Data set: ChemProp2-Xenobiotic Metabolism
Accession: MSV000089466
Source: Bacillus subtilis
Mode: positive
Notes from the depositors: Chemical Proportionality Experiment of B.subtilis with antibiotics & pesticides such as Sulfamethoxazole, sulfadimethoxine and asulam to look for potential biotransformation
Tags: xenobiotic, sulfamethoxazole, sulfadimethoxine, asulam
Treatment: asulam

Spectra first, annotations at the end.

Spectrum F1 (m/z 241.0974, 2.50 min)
68.0502,4% [C4H6N+]
74.0971,3%
91.0549,3%
96.0449,2%
97.0528,6%
101.0475,3%
103.0546,5% [C8H7+]
114.0552,3% [C5H8NO2+]
123.0556,72% [C6H7N2O+]
170.0969,4% [C12H12N+ (loss of C2HNO2)]
185.1076,3% [C12H13N2+ (loss of C2O2)]
197.1075,4% [C13H13N2+ (loss of CO2)]
213.1024,47% [C13H13N2O+ (loss of CO)]
223.0865,2%
241.0972,100% [C14H13N2O2+ (precursor)]
Spectrum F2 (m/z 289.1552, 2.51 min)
91.0548,100% [C7H7+]
126.0552,14% [C6H8NO2+]
162.0551,7% [C9H8NO2+]
204.1022,54% [C12H14NO2+ (loss of C4H7NO)]
Spectrum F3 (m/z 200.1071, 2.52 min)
74.0970,1%
115.0545,4% [C9H7+ (loss of C4H7NO)]
122.0603,4% [C7H8NO+ (loss of C6H6)]
129.0701,21% [C10H9+ (loss of C3H5NO)]
155.0858,6% [C12H11+ (loss of CH3NO)]
157.1013,10% [C12H13+ (loss of HNCO)]
158.0969,4% [C11H12N+ (loss of C2H2O)]
172.1121,44% [C12H14N+ (loss of CO)]
182.0965,7% [C13H12N+ (loss of H2O)]
200.1071,100% [C13H14NO+ (precursor)]

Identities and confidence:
F1 (241.0974): Ion formula C14H13N2O2+; adduct and structure open.
F2 (289.1552): Ion formula C16H21N2O3+; adduct and structure open. Estimated probability 1.00.
F3 (200.1071): Ion formula C13H14NO+; adduct and structure open.
Structure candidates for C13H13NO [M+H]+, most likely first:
1-(1-isocyanatocyclopropyl)-2,3-dihydro-1H-indene, O=C=NC1(C2CCc3ccccc32)CC1, p=7%
2-(1-isocyanatocyclopropyl)-2,3-dihydro-1H-indene, O=C=NC1(C2Cc3ccccc3C2)CC1, p=5%
none of these, p=88%
